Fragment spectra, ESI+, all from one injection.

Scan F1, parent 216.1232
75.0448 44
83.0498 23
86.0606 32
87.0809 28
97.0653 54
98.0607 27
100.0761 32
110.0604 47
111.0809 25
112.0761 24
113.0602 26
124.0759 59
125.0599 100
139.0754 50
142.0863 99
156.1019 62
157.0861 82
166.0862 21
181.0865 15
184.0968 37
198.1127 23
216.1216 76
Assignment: Not annotated. RT 2.6 min.

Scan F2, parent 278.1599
83.0498 47 C5H7O+
84.0448 5 C4H6NO+
85.0291 37 C4H5O2+
86.0606 12 C4H8NO+
98.0243 4 C4H4NO2+
100.0761 11 C5H10NO+
101.0604 10 C5H9O2+
110.0605 15 C6H8NO+
111.0445 79 C6H7O2+
118.0866 100 C5H12NO2+
125.0599 5 C7H9O2+
126.0553 12 C6H8NO2+
128.0709 39 C6H10NO2+
129.0549 60 C6H9O3+
142.0866 6 C7H12NO2+
146.0813 28 C6H12NO3+
168.0656 6
184.0974 5 C9H14NO3+ (C3H10O3 lost)
210.1125 5 C11H16NO3+ (CH8O3 lost)
228.1231 14 C11H18NO4+ (CH6O2 lost)
233.1308 6
246.1339 65 C11H20NO5+ (CH4O lost)
Assignment: Likely formula C12H23NO6 ([M+H]+, ion C12H24NO6+). RT 1.5 min.

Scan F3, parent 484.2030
81.0342 5 C5H5O+
84.0452 27 C4H6NO+
98.0605 20 C5H8NO+
108.0449 11 C6H6NO+
109.0289 9 C6H5O2+
111.0450 4 C6H7O2+
112.0760 5 C6H10NO+
126.0553 96 C6H8NO2+
138.0552 12 C7H8NO2+
140.0708 47 C7H10NO2+
141.0549 26 C7H9O3+
146.0814 14 C6H12NO3+
150.0552 5 C8H8NO2+
158.0814 38 C7H12NO3+
160.0974 13 C7H14NO3+
168.0657 5 C8H10NO3+
182.0814 73 C9H12NO3+
200.0920 100 C9H14NO4+
218.1026 57 C9H16NO5+
Assignment: Likely formula C19H33NO13 ([M+H]+, ion C19H34NO13+). Likely class: Organooxygen compounds. RT 2.3 min.

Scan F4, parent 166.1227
93.0705 4 C7H9+ (C3H7NO lost)
103.0547 4 C8H7+ (C2H9NO lost)
120.0811 48 C8H10N+ (C2H6O lost)
121.0651 100 C8H9O+ (C2H7N lost)
166.1227 33 C10H16NO+ precursor
Assignment: Composition C10H16NO+; not identified further. RT 1.2 min.

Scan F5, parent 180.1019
103.0395 11
113.0599 7 C6H9O2+ (C4H5N lost)
120.0811 24 C8H10N+ (C2H4O2 lost)
121.0652 4 C8H9O+ (C2H5NO lost)
148.0758 100 C9H10NO+ (CH4O lost)
162.0914 6 C10H12NO+ (H2O lost)
180.1012 82 C10H14NO2+ precursor
Assignment: Likely formula C10H13NO2 ([M+H]+, ion C10H14NO2+). RT 1.8 min.
Structure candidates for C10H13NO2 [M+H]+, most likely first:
- 20% Methyl 2-(dimethylamino)benzoate, COC(=O)c1ccccc1N(C)C
- 80% none of these

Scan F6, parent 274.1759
84.0451 17 C4H6NO+
86.0971 59 C5H12N+
144.0657 91 C6H10NO3+
161.0923 100 C6H13N2O3+
257.1506 4 C12H21N2O4+ (NH3 lost)
274.1787 48 C12H24N3O4+ precursor
Assignment: Likely formula C12H23N3O4 ([M+H]+, ion C12H24N3O4+). Likely class: Carboxylic acids and derivatives. RT 2.3 min.
Structure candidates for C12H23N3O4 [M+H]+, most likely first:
- 13% COC(=O)C(CCC(N)=O)NC(=O)C(N)CC(C)C (in silico)
- 5% CCC(C)C(N)C(=O)NC(CCC(N)=O)C(=O)OC (in silico)
- 82% none of these

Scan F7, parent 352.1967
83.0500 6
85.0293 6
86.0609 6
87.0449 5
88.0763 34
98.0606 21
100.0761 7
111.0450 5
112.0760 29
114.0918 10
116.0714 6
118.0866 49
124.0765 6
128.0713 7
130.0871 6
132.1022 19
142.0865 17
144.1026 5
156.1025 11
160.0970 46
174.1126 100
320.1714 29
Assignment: No confident match or formula. RT 2.0 min.

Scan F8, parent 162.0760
84.0450 63 C4H6NO+ (C2H6O3 lost)
88.0399 30 C3H6NO2+ (C3H6O2 lost)
102.0554 100 C4H8NO2+ (C2H4O2 lost)
116.0710 41 C5H10NO2+ (CH2O2 lost)
130.0501 22 C5H8NO3+ (CH4O lost)
130.0865 11
145.0497 7 C6H9O4+ (NH3 lost)
162.0766 9 C6H12NO4+ precursor
Assignment: Likely formula C6H11NO4 ([M+H]+, ion C6H12NO4+). RT 0.7 min.

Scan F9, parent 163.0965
85.0290 20 C4H5O2+ (C3H10O2 lost)
85.0654 100 C5H9O+ (C2H6O3 lost)
95.0497 7 C6H7O+ (CH8O3 lost)
103.0395 45 C4H7O3+ (C3H8O lost)
113.0237 20
113.0601 16 C6H9O2+ (CH6O2 lost)
115.0758 7 C6H11O2+ (CH4O2 lost)
127.0756 17 C7H11O2+ (2 H2O lost)
131.0705 47 C6H11O3+ (CH4O lost)
139.9823 7
145.0760 27
145.0862 18
148.0882 4
Assignment: Composition C7H15O4+; not identified further. RT 1.9 min.

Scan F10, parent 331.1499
90.0555 1 C3H8NO2+
129.1024 1 C6H13N2O+
144.0657 2 C6H10NO3+
149.0713 1 C8H9N2O+
161.0924 2 C6H13N2O3+
168.0658 1 C8H10NO3+
196.0613 1 C9H10NO4+
196.0834 2
197.0928 1 C9H13N2O3+
209.0924 5 C10H13N2O3+
223.1090 1 C11H15N2O3+
225.0863 3
256.1055 19 C11H16N2O5+•
257.1133 13 C11H17N2O5+ (C3H6O2 lost)
280.1067 1
284.1004 3 C12H16N2O6+•
285.0264 2
285.1085 7 C12H17N2O6+ (C2H6O lost)
286.1169 1
295.1274 2
316.1267 26 C13H20N2O7+•
331.1502 100 C14H23N2O7+ precursor
Assignment: Likely formula C14H22N2O7 ([M+H]+, ion C14H23N2O7+). RT 1.1 min.

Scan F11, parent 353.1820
152.0817 2 C7H10N3O+
167.0816 8 C8H11N2O2+
184.1083 10 C8H14N3O2+
194.0931 2 C9H12N3O2+
195.0764 3 C9H11N2O3+
212.1031 10 C9H14N3O3+
240.0976 2
278.1506 2 C14H20N3O3+ (C2H5NO2 lost)
290.1499 3
296.1615 2 C14H22N3O4+ (C2H3NO lost)
307.1766 14 C15H23N4O3+ (CH2O2 lost)
308.1605 4
325.1871 39 C15H25N4O4+ (CO lost)
335.1717 6 C16H23N4O4+ (H2O lost)
353.1818 100 C16H25N4O5+ precursor
Assignment: Composition C16H25N4O5+; not identified further. RT 2.5 min.

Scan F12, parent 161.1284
84.0814 100 C5H10N+ (C2H7NO2 lost)
101.9775 8
119.9880 95
137.9984 52
144.1021 48 C7H14NO2+ (NH3 lost)
156.9748 4
Assignment: Composition C7H17N2O2+; not identified further. RT 0.6 min.

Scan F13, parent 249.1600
214.1227 9 C14H16NO+ (H2O + NH3 lost)
231.1152 13
231.1493 100 C14H19N2O+ (H2O lost)
249.1594 42 C14H21N2O2+ precursor
Assignment: Likely formula C14H20N2O2 ([M+H]+, ion C14H21N2O2+). RT 2.5 min.

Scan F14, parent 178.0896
84.0450 10 C4H6NO+ (C3H10OS lost)
88.0399 47 C3H6NO2+ (C4H10S lost)
102.0555 9 C4H8NO2+ (C3H8S lost)
116.0710 100 C5H10NO2+ (C2H6S lost)
Assignment: Composition C7H16NO2S+; not identified further. RT 0.6 min.
Structure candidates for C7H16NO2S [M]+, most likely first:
- 31% (3-amino-4-methoxy-4-oxobutyl)-dimethylsulfanium, COC(=O)C(N)CC[S+](C)C
- 69% none of these

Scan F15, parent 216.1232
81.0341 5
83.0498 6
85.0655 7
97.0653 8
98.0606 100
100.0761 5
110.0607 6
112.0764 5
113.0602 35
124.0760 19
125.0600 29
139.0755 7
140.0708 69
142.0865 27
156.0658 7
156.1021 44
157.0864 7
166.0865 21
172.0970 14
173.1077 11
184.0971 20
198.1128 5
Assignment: Not annotated. RT 2.3 min.

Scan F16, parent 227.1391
93.0705 6 C7H9+
121.1007 5 C9H13+
123.0804 5 C8H11O+
130.0865 100 C6H12NO2+ (C5H7NO lost)
182.0806 4
195.1124 5
209.1292 6 C11H17N2O2+ (H2O lost)
210.1126 6 C11H16NO3+ (NH3 lost)
227.1385 61 C11H19N2O3+ precursor
Assignment: Likely formula C11H18N2O3 ([M+H]+, ion C11H19N2O3+). RT 1.9 min.

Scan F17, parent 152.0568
87.0447 1
88.0479 1
109.0512 1 C4H5N4+ (HNCO lost)
110.0352 4 C4H4N3O+ (CH2N2 lost)
110.0603 1
128.0456 4
134.0464 1 C5H4N5+ (H2O lost)
135.0301 2 C5H3N4O+ (NH3 lost)
152.0571 100 C5H6N5O+ precursor
Assignment: Putatively guanine (C5H5N5O, [M+H]+): Nc1nc(=O)c2[nH]cnc2[nH]1 Regioisomers cannot be ruled out by MS2. RT 0.7 min.

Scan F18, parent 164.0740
87.0270 12 C4H7S+ (C2H7NO2 lost)
87.0447 7 C4H7O2+ (C2H7NS lost)
88.0399 11 C3H6NO2+ (C3H8S lost)
104.0534 100 C4H10NS+ (C2H4O2 lost)
116.0710 20 C5H10NO2+ (CH4S lost)
147.0476 54 C6H11O2S+ (NH3 lost)
164.0715 13
Assignment: Composition C6H14NO2S+; not identified further. Likely class: Carboxylic acids and derivatives. RT 1.3 min.

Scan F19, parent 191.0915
75.0447 10 C3H7O2+
81.0341 34 C5H5O+
83.0496 7 C5H7O+
85.0291 43 C4H5O2+
85.0655 10 C5H9O+
87.0447 52 C4H7O2+
95.0497 11 C6H7O+ (C2H8O4 lost)
97.0290 25 C5H5O2+ (C3H10O3 lost)
99.0446 100 C5H7O2+ (C3H8O3 lost)
101.0602 15 C5H9O2+ (C3H6O3 lost)
109.0288 12 C6H5O2+ (C2H10O3 lost)
111.0445 15 C6H7O2+ (C2H8O3 lost)
113.0601 18 C6H9O2+ (C2H6O3 lost)
115.0393 10 C5H7O3+ (C3H8O2 lost)
127.0392 35 C6H7O3+ (C2H8O2 lost)
129.0550 5 C6H9O3+ (C2H6O2 lost)
141.0548 16 C7H9O3+ (CH6O2 lost)
146.0602 13
159.0653 49 C7H11O4+ (CH4O lost)
170.0920 5
173.1077 7
174.0912 5
Assignment: Likely formula C8H14O5 ([M+H]+, ion C8H15O5+). RT 2.0 min.

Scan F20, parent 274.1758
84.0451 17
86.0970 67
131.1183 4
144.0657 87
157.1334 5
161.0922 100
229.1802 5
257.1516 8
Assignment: No confident match or formula. RT 2.4 min.

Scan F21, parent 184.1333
84.0450 8 C4H6NO+
96.0813 7 C6H10N+ (C4H8O2 lost)
97.0654 4 C6H9O+ (C4H9NO lost)
110.0606 9 C6H8NO+ (C4H10O lost)
124.0760 16 C7H10NO+ (C3H8O lost)
124.1123 15 C8H14N+ (C2H4O2 lost)
125.0601 9 C7H9O2+ (C3H9N lost)
125.0964 4 C8H13O+ (C2H5NO lost)
142.0499 10
142.0863 13 C7H12NO2+ (C3H6 lost)
152.0714 6
152.1071 100 C9H14NO+ (CH4O lost)
166.0864 9
166.1591 5
184.1332 100 C10H18NO2+ precursor
Assignment: Composition C10H18NO2+; not identified further. RT 2.1 min.

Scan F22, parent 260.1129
94.0656 5 C6H8N+
100.0761 4 C5H10NO+
122.0603 6 C7H8NO+
124.0759 5 C7H10NO+
125.0599 3 C7H9O2+
136.0758 7 C8H10NO+
150.0550 3 C8H8NO2+
152.0707 23 C8H10NO2+
154.0863 14 C8H12NO2+
160.0969 11 C7H14NO3+
164.0705 6 C9H10NO2+ (C2H8O4 lost)
168.0654 3 C8H10NO3+ (C3H8O3 lost)
180.0656 4 C9H10NO3+ (C2H8O3 lost)
182.0813 15 C9H12NO3+ (C2H6O3 lost)
186.0762 7 C8H12NO4+ (C3H6O2 lost)
200.0918 8 C9H14NO4+ (C2H4O2 lost)
210.0762 5 C10H12NO4+ (CH6O2 lost)
212.0919 5 C10H14NO4+ (CH4O2 lost)
214.1074 37 C10H16NO4+ (CH2O2 lost)
224.0917 13 C11H14NO4+ (2 H2O lost)
242.1020 4
260.1126 100 C11H18NO6+ precursor
Assignment: Likely formula C11H17NO6 ([M+H]+, ion C11H18NO6+). RT 1.1 min.

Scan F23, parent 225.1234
193.0973 100 C10H13N2O2+ (CH4O lost)
225.1245 11 C11H17N2O3+ precursor
Assignment: Likely formula C11H16N2O3 ([M+H]+, ion C11H17N2O3+). RT 2.5 min.

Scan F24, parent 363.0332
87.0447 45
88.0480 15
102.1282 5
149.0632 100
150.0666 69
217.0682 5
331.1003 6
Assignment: Not annotated. RT 0.6 min.

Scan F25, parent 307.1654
83.0498 7 C5H7O+
85.0291 11 C4H5O2+
111.0444 7 C6H7O2+
113.0601 7 C6H9O2+
126.0224 13
137.0600 9 C8H9O2+
165.0547 15 C9H9O3+
170.0818 5 C8H12NO3+
202.1228 6 C13H16NO+
213.0914 5 C14H13O2+ (C2H10N2O2 lost)
218.1179 25 C13H16NO2+ (C3H7NO2 lost)
225.0877 8 C10H13N2O4+ (C6H10 lost)
229.1341 7 C14H17N2O+ (C2H6O3 lost)
230.1189 15 C14H16NO2+ (C2H7NO2 lost)
257.1289 8 C15H17N2O2+ (CH6O2 lost)
258.1126 100 C15H16NO3+ (CH7NO lost)
275.1399 25 C15H19N2O3+ (CH4O lost)
278.1389 50 C15H20NO4+ (CH3N lost)
289.1187 13
289.1547 12
290.0697 13
307.1677 97 C16H23N2O4+ precursor
Assignment: Likely formula C16H22N2O4 ([M+H]+, ion C16H23N2O4+). RT 2.4 min.
Structure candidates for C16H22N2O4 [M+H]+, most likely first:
- 10% Diatretol, COC1(CC(C)C)NC(=O)C(O)(Cc2ccccc2)NC1=O
- 90% none of these

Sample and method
Source given for the study: environmental samples
Instrument: Q Exactive
Preparation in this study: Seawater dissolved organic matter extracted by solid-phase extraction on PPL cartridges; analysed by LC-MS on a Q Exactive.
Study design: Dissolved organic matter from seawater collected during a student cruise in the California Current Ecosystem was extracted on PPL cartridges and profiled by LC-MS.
Sample: material: seawater dissolved organic matter; setting: California Current Ecosystem, open ocean; extract: solid-phase extraction, PPL cartridge
Title: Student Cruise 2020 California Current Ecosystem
